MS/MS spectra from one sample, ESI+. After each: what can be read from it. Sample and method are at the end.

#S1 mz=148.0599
84.0441 41 C4H6NO+ loss of CH2O2 + H2O
84.0800 5
85.0469 2
102.0546 16 C4H8NO2+ loss of CH2O2
130.0491 62 C5H8NO3+ loss of H2O
130.0852 8
131.0530 4
148.0597 100 precursor
Annotation: [M+H]+ of C5H9NO4: glutamic acid, NC(CCC(=O)O)C(=O)O. Class: Carboxylic acids and derivatives. Observed at 0.3 min.
Ranked candidates for C5H9NO4 [M+H]+: 0.91 glutamic acid, NC(CCC(=O)O)C(=O)O; 0.09 something else

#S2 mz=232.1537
85.0286 21 C4H5O2+
86.0282 1
86.0971 1
128.0606 1
130.0292 1
144.1002 1
161.0631 1
170.0768 1
170.9633 1
173.0800 15 C8H13O4+ loss of C3H9N
174.0498 1
174.0833 1
177.0930 1
182.9939 1
189.9584 1
192.0158 1
199.1255 1
232.1537 100 precursor
Annotation: acylcarnitine; CAR 4:0; C11H21NO4; [M+H]+. Branching and the place of the chain on the backbone are not determined. Observed at 1.7 min.

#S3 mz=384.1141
136.0620 6 C5H6N5+ protonated adenine
162.0774 17 C7H8N5+
188.0570 11 C10H8N2O2+•
189.0550 2
192.0504 17
206.0692 4
234.0613 10 C9H8N5O3+
252.0725 100 C9H10N5O4+ from *n1cnc2c(NC(CC(=O)O)C(=O)O)ncnc21
253.0728 7
384.1115 56 precursor
Annotation: [M+H]+, C14H17N5O8, O=C(O)CC(Nc1ncnc2c1ncn2C1OC(CO)C(O)C1O)C(=O)O, S-N6-succinyladenosine [level 2]. Class: Nucleosides, nucleotides, and analogues / Purine nucleosides. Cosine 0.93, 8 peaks. Observed at 1.7 min.

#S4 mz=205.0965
115.0537 5 C9H7+ loss of C2H6N2O2
117.0544 2
117.0678 2
118.0639 10 C8H8N+ loss of C3H5NO2
130.0648 2 C9H8N+ loss of C2H5NO2
131.0697 2
132.0786 5
143.0719 6
144.0795 7 C10H10N+ loss of CH3NO2
146.0594 37 C9H8NO+ loss of C2H5NO
147.0644 3
159.0915 6 C10H11N2+ loss of CH2O2
163.1104 3
170.0585 5 C11H8NO+ loss of H2O + NH3
188.0296 3
188.0703 100 C11H10NO2+ loss of NH3
189.0729 11
205.0948 24 precursor
Annotation: [M+H]+ of Tryptophan (C11H12N2O2); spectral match. NC(Cc1c[nH]c2ccccc12)C(=O)O The spectrum does not separate it from O=C(O)CNCc1c[nH]c2ccccc12. Belongs to Organoheterocyclic compounds > Indoles and derivatives. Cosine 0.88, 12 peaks. Observed at 1.8 min.

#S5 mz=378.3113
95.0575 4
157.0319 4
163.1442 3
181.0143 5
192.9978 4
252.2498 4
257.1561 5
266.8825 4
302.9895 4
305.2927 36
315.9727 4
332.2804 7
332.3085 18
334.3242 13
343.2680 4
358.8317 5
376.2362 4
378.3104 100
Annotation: Unassigned. Observed at 3.3 min.

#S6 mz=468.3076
86.0942 5
104.1059 22 C5H14NO+
124.9996 4 C2H6O4P+
184.0731 92 C5H15NO4P+
185.0768 5
186.0791 4
258.1087 4 C8H21NO6P+
285.2432 5
329.2693 3
330.2703 2
350.9736 2
450.2983 5 C22H45NO6P+ loss of H2O
468.3070 100 precursor
Annotation: [M+H]+ of LPC 14:0, C22H46NO7P (rule-based lipid annotation). Observed at 3.7 min.

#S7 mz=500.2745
79.0537 3
83.9434 3
93.0698 4 C7H9+
129.0551 3
135.1137 3
307.0198 3
328.2152 2
328.2653 4
359.2166 4
359.2561 100 C23H35O3+
360.2612 15
361.2705 3
376.8943 3
383.1121 3
437.1962 4
498.2245 3
498.2555 3
500.2791 10 precursor
Annotation: LPE 20:5, C25H42NO7P, [M+H]+; lysophosphatidylethanolamine by its class-specific fragments. Observed at 3.7 min.

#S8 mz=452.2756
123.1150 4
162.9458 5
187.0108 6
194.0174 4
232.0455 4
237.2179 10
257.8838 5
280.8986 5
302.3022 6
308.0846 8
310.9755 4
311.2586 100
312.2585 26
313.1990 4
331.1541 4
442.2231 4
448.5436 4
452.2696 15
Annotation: Level 3: LPE 16:1 | C21H42NO7P | [M+H]+. Observed at 3.7 min.

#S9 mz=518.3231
104.1067 38 C5H14NO+
154.0322 7
163.0141 7 C5H8O4P+
184.0387 7 C11H6NO2+
184.0726 95 C5H15NO4P+
185.0748 20
333.2281 7
335.2563 10 C21H35O3+
339.2209 12
370.2410 7
380.2701 8
387.1107 7
471.2956 7
476.1360 7
479.2180 8
498.9973 8
500.3147 10
518.3233 100 precursor
Annotation: Fragments are those of a lysophosphatidylcholine. Mass fits LPC 18:3, C26H48NO7P, as [M+H]+. Observed at 3.8 min.

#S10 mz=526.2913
81.0691 2
95.0837 3
105.0698 2
121.1013 2
181.1034 2
361.2736 2
385.2726 100 C25H37O3+
386.2773 19
387.2811 4
481.2416 4
508.2854 2
524.2740 10
526.2902 30 precursor
Annotation: Level 3: LPE 22:6 | C27H44NO7P | [M+H]+. The chain is known only by its carbons and double bonds. Observed at 4.1 min.

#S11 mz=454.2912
239.2337 2
257.2487 3
282.2754 2
313.2206 2
313.2726 100 C19H37O3+
314.2775 18
315.2765 3
454.2905 15 precursor
Annotation: Lipid: LPE 16:0 (C21H44NO7P, [M+H]+). Observed at 4.2 min.

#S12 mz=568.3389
88.0400 7
104.1057 21 C5H14NO+
141.1583 5
147.1186 6
184.0719 100 C5H15NO4P+
311.2392 6
331.0675 7
331.9043 7
384.1866 7
408.7838 6
507.2224 7
507.2560 10
507.3556 6
509.1239 6
510.2565 9
558.2820 7
566.3198 20
568.3380 98 precursor
Annotation: Fragments are those of a lysophosphatidylcholine. Mass fits LPC 22:6, C30H50NO7P, as [M+H]+. Observed at 4.2 min.

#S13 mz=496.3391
124.9988 5 C2H6O4P+
184.0725 100 C5H15NO4P+
185.0754 5
496.3392 69 precursor
Annotation: Composition C24H51NO7P+; not identified further. Class: Glycerophospholipids. Observed at 4.3 min.

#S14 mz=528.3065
109.1015 7 C8H13+
159.0940 8
216.0654 10 C12H10NO3+
247.1169 7
313.2606 7
363.6654 7
385.2783 17
387.2881 77 C25H39O3+
388.2875 22
424.7590 7
447.7228 7
494.2668 8 C26H41NO6P+ loss of CH6O
510.2902 24
519.7713 10
525.7872 8
526.2891 36
526.3607 14
528.3073 100 precursor
Annotation: [M+H]+ of LPE 22:5, C27H46NO7P (rule-based lipid annotation). Double-bond position and branching are not determined. Observed at 4.4 min.

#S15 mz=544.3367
104.1068 22 C5H14NO+
133.1026 6
170.9170 7
184.0715 100 C9H12O4+•
297.2524 7
422.0634 7
450.1897 7
481.1387 7
483.2447 11
484.8554 7
494.2884 9
498.4771 6
498.9850 9
506.1202 9
509.9912 9
520.6030 7
542.3246 16
544.3384 74 precursor
Annotation: Level 3: LPC 20:4 | C28H50NO7P | [M+H]+. The chain is known only by its carbons and double bonds. Observed at 4.4 min.

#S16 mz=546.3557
82.0740 2
104.1068 23 C5H14NO+
110.0694 2
125.0009 5
166.0640 3
177.0294 3
184.0731 100 C5H15NO4P+
185.0747 7
208.0030 3
258.1101 5
363.2859 2
373.1940 2
383.1663 2
433.1348 2
528.3391 4
529.3494 3
544.3349 5
546.3555 72 precursor
Annotation: lysophosphatidylcholine; LPC 20:3; C28H52NO7P; [M+H]+. Observed at 4.5 min.

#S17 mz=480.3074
79.0194 3
101.0561 2
163.1469 2
265.2489 2
308.2981 2
339.2882 100 C21H39O3+
340.2908 28
341.2942 5
415.2300 3
462.3084 3
477.2673 3
478.3444 3
480.3067 18 precursor
Annotation: lysophosphatidylethanolamine; LPE 18:1; C23H46NO7P; [M+H]+. Observed at 4.5 min.

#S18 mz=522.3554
86.0960 2
104.1065 14 C5H14NO+
106.0492 1
124.9993 4 C2H6O4P+
184.0728 47 C5H15NO4P+
185.0751 2
339.2893 4 C21H39O3+
504.3423 2 C26H51NO6P+ loss of H2O
522.3554 100 precursor
Annotation: LPC 18:1, C26H52NO7P, [M+H]+; lysophosphatidylcholine by its class-specific fragments. Observed at 4.7 min.

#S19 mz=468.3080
95.0843 8 C7H11+
102.9441 6
155.0087 11
173.0176 7
249.1045 8
296.2982 10
323.6566 6
327.2885 100 C20H39O3+
328.2878 15
423.2899 21
448.3209 13
449.3340 7
450.3002 27
451.3190 7
466.2572 8
466.3330 44
466.7389 7
468.3090 65 precursor
Annotation: [M+H]+ of LPE 17:0, C22H46NO7P (rule-based lipid annotation). Observed at 4.8 min.

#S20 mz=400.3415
85.0282 13 C4H5O2+
144.1015 2 C7H14NO2+
239.2375 1
341.2663 4 C20H37O4+ loss of C3H9N
342.2735 1
400.3413 100 precursor
Annotation: Level 3: CAR 16:0 | C23H45NO4 | [M+H]+. Observed at 4.9 min.

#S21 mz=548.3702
86.0961 8 C5H12N+
104.1069 23 C5H14NO+
115.9638 7
124.9975 8
142.0246 5
143.0862 4
167.1298 5
184.0732 83 C5H15NO4P+
185.0775 10
274.1066 4
333.2825 5
340.1283 5
343.9989 5
394.7733 5
420.2023 5
472.2833 4
501.0402 5
548.3714 100 precursor
Annotation: Fragments are those of a lysophosphatidylcholine. Mass fits LPC 20:2, C28H54NO7P, as [M+H]+. Observed at 5.0 min.

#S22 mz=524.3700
104.1084 2
124.9991 3
184.0722 100 C5H15NO4P+
185.0740 5
341.3041 11 C21H41O3+
342.3079 2
524.3705 72
Annotation: Composition C26H55NO7P+; not identified further. Class: Glycerophospholipids. Observed at 5.3 min.

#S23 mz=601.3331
98.9835 2
104.1060 3
155.0103 11 C3H8O5P+
173.0229 4
267.2663 4 C18H35O+
317.0639 3
335.0712 6 C9H20O11P+
341.3036 100 C21H41O3+
342.3096 22
343.3167 2
429.3219 3
565.3140 8 C27H50O10P+ loss of 2 H2O
583.3234 21 C27H52O11P+ loss of H2O
584.3259 6
585.3356 3
601.3265 4 precursor
Annotation: Lipid LPI 18:0 (C27H53O12P, [M+H]+); chains and positions are not fixed. Observed at 5.5 min.

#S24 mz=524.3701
88.0389 8 C3H6NO2+
104.1066 22 C5H14NO+
105.1097 2
106.0495 6 C3H8NO3+
124.9992 8 C2H6O4P+
155.0102 6 C3H8O5P+
173.0217 3
184.0727 80 C5H15NO4P+
185.0759 5
258.1085 2
260.0502 2
341.3042 43 C21H41O3+
342.3064 7
354.2984 4 C21H40NO3+
421.2696 7 C21H42O6P+
506.3550 3
508.3029 5
524.3699 100 precursor
Annotation: [M+H]+ of LPC 18:0, C26H54NO7P (rule-based lipid annotation). Observed at 5.7 min.

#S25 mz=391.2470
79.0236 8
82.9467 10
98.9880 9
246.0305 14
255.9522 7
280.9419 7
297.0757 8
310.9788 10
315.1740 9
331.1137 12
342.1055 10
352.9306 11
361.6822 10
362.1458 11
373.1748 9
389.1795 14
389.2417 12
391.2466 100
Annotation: Not annotated. Observed at 5.8 min.

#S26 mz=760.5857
184.0731 100 C5H15NO4P+
185.0744 14
195.0838 3
298.3085 2
342.3082 2
358.2589 3
415.3008 4
463.7685 4
561.7296 3
618.6650 3
623.6069 3
708.3716 3
714.6273 3
723.7725 3
758.5418 4
758.5948 4
758.9844 3
760.5868 37 precursor
Annotation: Fragments are those of a phosphatidylcholine. Mass fits PC 34:1, C42H82NO8P, as [M+H]+. Observed at 6.0 min.

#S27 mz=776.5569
91.0555 5
95.0840 8
117.0740 10
124.9947 5
184.0734 100 C5H15NO4P+
185.0693 9
312.2706 5
313.2779 5
385.2743 42
386.2797 14
392.2913 5
508.2435 6 C26H39NO7P+
566.3204 5 C30H49NO7P+
635.5156 5 C39H72O4P+
671.5488 5 C43H76O3P+
709.1837 5
774.5868 6
776.5547 29 precursor
Annotation: Composition C45H79NO7P+; not identified further. Class: Glycerophospholipids. Observed at 6.7 min.

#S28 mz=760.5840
124.9983 6 C2H6O4P+
140.9820 2
184.0727 100 C5H15NO4P+
185.0762 4
470.5543 3
496.3411 2
579.5162 2
757.5490 4
758.5752 6
760.5877 43 precursor
Annotation: Fragments are those of a phosphatidylcholine. Mass fits PC 34:1, C42H82NO8P, as [M+H]+. Observed at 6.7 min.

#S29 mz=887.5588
123.1179 4
151.1078 4
161.1298 6
171.1185 4
184.0762 7
203.1850 5
267.2656 4
283.0145 6 C15H8O4P+
341.3041 22 C21H41O3+
342.3044 5
603.5372 4
625.5177 10 C41H69O4+
627.4789 12 C36H67O8+
627.5344 100 C41H71O4+
628.5391 36
629.5491 24 C41H73O4+
691.9012 4
884.5207 5
Annotation: Ion C47H84O13P+, likely [M+H]+ of C47H83O13P; structure open. Class: Glycerophospholipids. Observed at 7.0 min.

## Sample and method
Source: Mus musculus
Acquired on: maXis
Dataset: CalTech murine model autism study
MassIVE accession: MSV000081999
